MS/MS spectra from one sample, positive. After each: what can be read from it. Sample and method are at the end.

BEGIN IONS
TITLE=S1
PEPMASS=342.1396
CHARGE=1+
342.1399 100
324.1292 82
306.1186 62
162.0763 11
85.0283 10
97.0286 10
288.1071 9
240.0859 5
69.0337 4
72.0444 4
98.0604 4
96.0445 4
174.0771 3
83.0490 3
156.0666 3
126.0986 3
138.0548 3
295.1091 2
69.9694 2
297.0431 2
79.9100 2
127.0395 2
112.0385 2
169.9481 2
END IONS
Ion C12H24NO10+, likely [M+H]+ of C12H23NO10; structure open. Estimated probability 0.96. RT 1.2 min.
Peaks: 69.0337 C4H5O+; 72.0444 C3H6NO+; 85.0283 C4H5O2+; 96.0445 C5H6NO+; 97.0286 C5H5O2+; 98.0604 C5H8NO+; 162.0763 C6H12NO4+; 306.1186 C12H20NO8+ (2 H2O lost); 324.1292 C12H22NO9+ (H2O lost); 342.1399 C12H24NO10+ precursor
Possible structures for C12H23NO10 [M+H]+ (probability): 6-(alpha-glucosaminyl)-1D-myo-inositol, NC1C(OC2C(O)C(O)C(O)C(O)C2O)OC(CO)C(O)C1O 0.07; O=CC(NCC(=O)C(O)C(O)C(O)CO)C(O)C(O)C(O)CO (in silico) 0.05; NC1C(OC(C(O)C=O)C(O)C(O)CO)OC(CO)C(O)C1O 0.04; O=C(CNC1C(O)OC(CO)C(O)C1O)C(O)C(O)C(O)CO 0.03; NC(C=O)C(O)C(OC1OC(CO)C(O)C(O)C1O)C(O)CO 0.03; something else 0.78

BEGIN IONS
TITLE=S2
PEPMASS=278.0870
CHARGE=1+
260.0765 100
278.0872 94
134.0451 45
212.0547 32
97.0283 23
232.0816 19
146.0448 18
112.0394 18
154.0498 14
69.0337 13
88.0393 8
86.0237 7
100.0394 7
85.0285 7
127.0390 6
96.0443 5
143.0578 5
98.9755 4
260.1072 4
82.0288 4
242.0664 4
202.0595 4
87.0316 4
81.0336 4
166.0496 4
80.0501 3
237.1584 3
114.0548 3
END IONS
Composition C10H16NO8+; not identified further. Estimated probability 1.00. RT 1.4 min.
Peaks: 69.0337 C4H5O+; 82.0288 C4H4NO+; 85.0285 C4H5O2+; 86.0237 C3H4NO2+; 88.0393 C3H6NO2+; 96.0443 C5H6NO+; 97.0283 C5H5O2+; 100.0394 C4H6NO2+; 112.0394 C5H6NO2+; 127.0390 C6H7O3+; 134.0451 C4H8NO4+; 146.0448 C5H8NO4+; 154.0498 C7H8NO3+; 232.0816 C9H14NO6+ (CH2O2 lost); 242.0664 C10H12NO6+ (2 H2O lost); 260.0765 C10H14NO7+ (H2O lost); 278.0872 C10H16NO8+ precursor
Possible structures for C10H17NO9 [M+H-H2O]+ (probability): O=CC(NC(CC(=O)O)C(=O)O)C(O)C(O)C(O)CO 0.06; O=C(O)CC(NCC(=O)C(O)C(O)C(O)CO)C(=O)O 0.05; something else 0.89

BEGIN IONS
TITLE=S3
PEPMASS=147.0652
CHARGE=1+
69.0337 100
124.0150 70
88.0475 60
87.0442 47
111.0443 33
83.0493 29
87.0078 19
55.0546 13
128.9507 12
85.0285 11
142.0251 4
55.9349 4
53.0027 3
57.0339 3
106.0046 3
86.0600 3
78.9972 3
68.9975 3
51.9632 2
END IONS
Composition C6H11O4+; not identified further. Possibly formed in the source. Estimated probability 1.00. RT 1.5 min.
Peaks: 55.0546 C4H7+ (C2H4O4 lost); 69.0337 C4H5O+ (C2H6O3 lost); 83.0493 C5H7O+ (CH2O2 + H2O lost); 85.0285 C4H5O2+ (C2H6O2 lost); 87.0078 C3H3O3+ (C3H8O lost); 87.0442 C4H7O2+ (C2H4O2 lost); 111.0443 C6H7O2+ (2 H2O lost)

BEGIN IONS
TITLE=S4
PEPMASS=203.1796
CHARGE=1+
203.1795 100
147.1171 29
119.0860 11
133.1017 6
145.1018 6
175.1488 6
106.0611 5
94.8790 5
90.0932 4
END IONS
[M+H-H2O]+ of C15H24O: 2,6-di-tert-butyl-4-methylphenol, Cc1cc(C(C)(C)C)c(O)c(C(C)(C)C)c1. Estimated probability 0.96. RT 18.2 min.
Peaks: 119.0860 C9H11+ (C6H12 lost); 133.1017 C10H13+ (C5H10 lost); 145.1018 C11H13+ (C4H10 lost); 147.1171 C11H15+ (C4H8 lost); 175.1488 C13H19+ (C2H4 lost); 203.1795 C15H23+ precursor
Possible structures for C15H24O [M+H-H2O]+ (probability): 2,6-di-tert-butyl-4-methylphenol, Cc1cc(C(C)(C)C)c(O)c(C(C)(C)C)c1 0.96; something else 0.04

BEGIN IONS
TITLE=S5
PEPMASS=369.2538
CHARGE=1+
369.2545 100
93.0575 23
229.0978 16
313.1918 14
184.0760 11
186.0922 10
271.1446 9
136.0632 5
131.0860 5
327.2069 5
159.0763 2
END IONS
Best formula C23H32N2O2 as [M+H]+; not identified further. RT 18.7 min.
Peaks: 93.0575 C6H7N+•; 131.0860 C10H11+; 136.0632 C7H8N2O+•; 184.0760 C12H10NO+; 186.0922 C12H12NO+; 229.0978 C13H13N2O2+; 271.1446 C16H19N2O2+ (C7H14 lost); 313.1918 C19H25N2O2+ (C4H8 lost); 327.2069 C20H27N2O2+ (C3H6 lost); 369.2545 C23H33N2O2+ precursor

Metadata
Organism or sample type: Camellia sinensis
Instrument: Thermo Q-Exactive Focus
Treatment: Dark brick tea
Time: 1 years storage
Material: dark tea leaves
Factory: Hunan Baishaxi Tea Factory Co. Ltd
Dataset: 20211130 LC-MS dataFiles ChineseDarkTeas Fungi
